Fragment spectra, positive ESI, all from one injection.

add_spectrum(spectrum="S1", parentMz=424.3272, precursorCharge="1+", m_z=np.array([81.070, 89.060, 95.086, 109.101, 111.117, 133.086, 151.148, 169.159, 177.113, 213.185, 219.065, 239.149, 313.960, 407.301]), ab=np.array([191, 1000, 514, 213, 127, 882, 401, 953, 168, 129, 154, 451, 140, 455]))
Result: Likely formula C21H42O7 ([M+NH4]+, ion C21H46NO7+). Estimated probability 0.98. It comes off at 8.7 min.
Assigned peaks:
81.070 C6H9+
89.060 C4H9O2+
95.086 C7H11+
109.101 C8H13+
111.117 C8H15+
133.086 C6H13O3+
151.148 C11H19+
169.159 C11H21O+
177.113 C8H17O4+
213.185 C13H25O2+
239.149 C10H23O6+
407.301 C21H43O7+ (NH3 lost)

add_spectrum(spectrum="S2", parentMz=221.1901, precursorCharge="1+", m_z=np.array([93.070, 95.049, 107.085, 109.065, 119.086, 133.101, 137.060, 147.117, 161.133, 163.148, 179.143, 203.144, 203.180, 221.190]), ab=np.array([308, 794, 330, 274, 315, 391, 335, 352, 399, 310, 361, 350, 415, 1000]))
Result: Composition C15H25O+; not identified further. Estimated probability 1.00. It comes off at 9.1 min.
Assigned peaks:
93.070 C7H9+
95.049 C6H7O+
107.085 C8H11+
109.065 C7H9O+
119.086 C9H11+
133.101 C10H13+ (C5H12O lost)
147.117 C11H15+ (C4H10O lost)
161.133 C12H17+ (C3H8O lost)
163.148 C12H19+ (C3H6O lost)
179.143 C12H19O+ (C3H6 lost)
203.180 C15H23+ (H2O lost)
221.190 precursor

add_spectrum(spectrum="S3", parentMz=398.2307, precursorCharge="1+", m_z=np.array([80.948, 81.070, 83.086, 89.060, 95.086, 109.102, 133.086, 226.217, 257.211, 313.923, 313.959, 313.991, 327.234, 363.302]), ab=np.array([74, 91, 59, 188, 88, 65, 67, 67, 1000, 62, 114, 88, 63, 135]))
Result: LPE 12:0, C17H36NO7P, [M+H]+; lysophosphatidylethanolamine by its class-specific fragments. It comes off at 8.9 min.
Assigned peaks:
81.070 C6H9+
83.086 C6H11+
89.060 C4H9O2+
95.086 C7H11+
109.102 C8H13+
133.086 C6H13O3+
226.217 C14H28NO+
257.211 C15H29O3+

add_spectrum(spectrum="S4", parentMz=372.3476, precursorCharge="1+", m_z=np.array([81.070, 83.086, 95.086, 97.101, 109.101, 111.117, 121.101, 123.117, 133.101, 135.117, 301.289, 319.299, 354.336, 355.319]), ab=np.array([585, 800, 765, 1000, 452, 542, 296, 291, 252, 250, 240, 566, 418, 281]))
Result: Composition C22H46NO3+; not identified further. Estimated probability 1.00. It comes off at 10.6 min.
Assigned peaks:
81.070 C6H9+
83.086 C6H11+
95.086 C7H11+
97.101 C7H13+
109.101 C8H13+
111.117 C8H15+
121.101 C9H13+
123.117 C9H15+
133.101 C10H13+
135.117 C10H15+
301.289 C22H37+ (H9NO3 lost)
319.299 C22H39O+ (2 H2O + NH3 lost)
354.336 C22H44NO2+ (H2O lost)
355.319 C22H43O3+ (NH3 lost)

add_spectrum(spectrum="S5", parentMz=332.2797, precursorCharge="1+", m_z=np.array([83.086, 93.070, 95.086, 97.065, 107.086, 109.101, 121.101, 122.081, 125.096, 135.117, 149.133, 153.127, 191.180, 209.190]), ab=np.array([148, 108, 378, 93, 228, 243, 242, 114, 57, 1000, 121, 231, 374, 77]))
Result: Likely formula C18H34O4 ([M+NH4]+, ion C18H38NO4+). Estimated probability 0.89. It comes off at 9.7 min.
Candidates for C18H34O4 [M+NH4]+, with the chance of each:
CC(C)CC(C)(C#CC(C)(CC(C)C)OCCO)OCCO: 29%
other: 71%
Assigned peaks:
83.086 C6H11+
93.070 C7H9+
95.086 C7H11+
97.065 C6H9O+
107.086 C8H11+
109.101 C8H13+
121.101 C9H13+
125.096 C8H13O+
135.117 C10H15+
149.133 C11H17+
153.127 C10H17O+

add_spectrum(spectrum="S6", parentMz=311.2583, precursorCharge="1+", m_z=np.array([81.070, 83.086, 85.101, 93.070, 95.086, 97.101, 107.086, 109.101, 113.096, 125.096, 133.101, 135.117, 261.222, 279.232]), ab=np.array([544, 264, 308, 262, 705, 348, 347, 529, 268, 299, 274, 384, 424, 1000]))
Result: Level 3: related to FA 18:2;O, with +CH2 (+14.0157 Da). 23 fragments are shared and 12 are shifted. So [M+H]+ of C19H34O3. Reads as one more CH2 (methylated form or homolog). The formula is firmer than the structure. It comes off at 10.5 min.
Assigned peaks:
81.070 C6H9+
83.086 C6H11+
85.101 C6H13+
93.070 C7H9+
95.086 C7H11+
97.101 C7H13+
107.086 C8H11+
109.101 C8H13+
113.096 C7H13O+
125.096 C8H13O+
133.101 C10H13+
135.117 C10H15+
261.222 C18H29O+ (CH6O2 lost)
279.232 C18H31O2+ (CH4O lost)

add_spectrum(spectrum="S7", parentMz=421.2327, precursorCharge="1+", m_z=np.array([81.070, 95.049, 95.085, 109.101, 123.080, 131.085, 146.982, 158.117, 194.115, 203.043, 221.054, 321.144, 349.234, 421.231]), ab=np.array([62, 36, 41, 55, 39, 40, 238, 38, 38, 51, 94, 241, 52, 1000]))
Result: [M+Na]+ of C18H39O7P: Tri(butoxyethyl)phosphate, CCCCOCCOP(=O)(OCCOCCCC)OCCOCCCC. Class: Organic phosphoric acids and derivatives. Estimated probability 0.93. It comes off at 10.5 min.
Candidates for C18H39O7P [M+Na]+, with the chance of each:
Tri(butoxyethyl)phosphate, CCCCOCCOP(=O)(OCCOCCCC)OCCOCCCC: 93%
other: 7%
Assigned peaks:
81.070 C6H9+
95.049 C6H7O+
95.085 C7H11+
109.101 C8H13+
123.080 C8H11O+
131.085 C10H11+
146.982 C2H5NaO4P+
321.144 C12H27NaO6P+
421.231 precursor

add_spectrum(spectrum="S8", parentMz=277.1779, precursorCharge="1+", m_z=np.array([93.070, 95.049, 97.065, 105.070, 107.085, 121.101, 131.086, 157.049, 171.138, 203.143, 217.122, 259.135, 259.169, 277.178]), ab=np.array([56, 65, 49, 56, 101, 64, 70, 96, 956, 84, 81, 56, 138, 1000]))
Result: Composition C15H26NaO3+; not identified further. Another ion of the same compound would help confirm this. Estimated probability 0.98. It comes off at 8.9 min.
Assigned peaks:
93.070 C7H9+
95.049 C6H7O+
97.065 C6H9O+
105.070 C8H9+
107.085 C8H11+
121.101 C9H13+
131.086 C10H11+
171.138 C10H19O2+
203.143 C14H19O+ (CH7NaO2 lost)
277.178 precursor

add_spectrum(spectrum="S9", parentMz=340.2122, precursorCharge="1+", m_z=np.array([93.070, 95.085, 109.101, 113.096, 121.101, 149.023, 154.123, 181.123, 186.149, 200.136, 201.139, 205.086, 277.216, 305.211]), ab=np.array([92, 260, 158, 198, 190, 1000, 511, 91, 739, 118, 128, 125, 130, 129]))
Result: Composition C18H30NO5+; not identified further. Class: Benzene and substituted derivatives. Estimated probability 0.94. It comes off at 9.3 min.
Assigned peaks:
93.070 C7H9+
95.085 C7H11+
109.101 C8H13+
113.096 C7H13O+
121.101 C9H13+
149.023 C8H5O3+
154.123 C9H16NO+
181.123 C11H17O2+
186.149 C10H20NO2+

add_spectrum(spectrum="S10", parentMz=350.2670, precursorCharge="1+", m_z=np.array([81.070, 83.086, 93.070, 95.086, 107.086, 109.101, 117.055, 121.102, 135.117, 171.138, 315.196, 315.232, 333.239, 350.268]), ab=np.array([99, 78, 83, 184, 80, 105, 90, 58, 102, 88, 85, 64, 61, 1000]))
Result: Composition C19H37NNaO3+; not identified further. Another ion of the same compound would help confirm this. Estimated probability 0.93. It comes off at 10.3 min.
Assigned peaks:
81.070 C6H9+
83.086 C6H11+
93.070 C7H9+
95.086 C7H11+
107.086 C8H11+
109.101 C8H13+
117.055 C5H9O3+
121.102 C9H13+
135.117 C10H15+
171.138 C10H19O2+
350.268 precursor

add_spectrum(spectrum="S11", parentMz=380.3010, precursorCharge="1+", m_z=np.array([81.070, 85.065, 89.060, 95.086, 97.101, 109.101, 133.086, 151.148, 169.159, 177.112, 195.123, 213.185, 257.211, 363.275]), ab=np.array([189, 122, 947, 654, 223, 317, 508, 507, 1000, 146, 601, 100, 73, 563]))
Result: Likely formula C19H38O6 ([M+NH4]+, ion C19H42NO6+). Estimated probability 0.99. It comes off at 8.6 min.
Assigned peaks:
81.070 C6H9+
85.065 C5H9O+
89.060 C4H9O2+
95.086 C7H11+
97.101 C7H13+
109.101 C8H13+
133.086 C6H13O3+
151.148 C11H19+
169.159 C11H21O+
177.112 C8H17O4+
195.123 C8H19O5+
363.275 C19H39O6+ (NH3 lost)

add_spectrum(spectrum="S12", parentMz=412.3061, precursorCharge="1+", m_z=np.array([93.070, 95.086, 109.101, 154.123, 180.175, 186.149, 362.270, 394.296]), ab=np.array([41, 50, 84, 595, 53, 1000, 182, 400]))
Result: Likely formula C23H41NO5 ([M+H]+, ion C23H42NO5+). Estimated probability 0.95. It comes off at 10.1 min.
Assigned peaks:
93.070 C7H9+
95.086 C7H11+
109.101 C8H13+
154.123 C9H16NO+
180.175 C12H22N+
186.149 C10H20NO2+
362.270 C22H36NO3+ (CH6O2 lost)
394.296 C23H40NO4+ (H2O lost)

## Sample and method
Source given for the study: environmental samples
Acquired on: Q Exactive
Study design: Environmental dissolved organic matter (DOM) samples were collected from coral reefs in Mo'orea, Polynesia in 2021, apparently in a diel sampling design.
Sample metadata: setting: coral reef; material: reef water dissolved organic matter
Data set: Moorea2021 Diel PearlJam Recharge
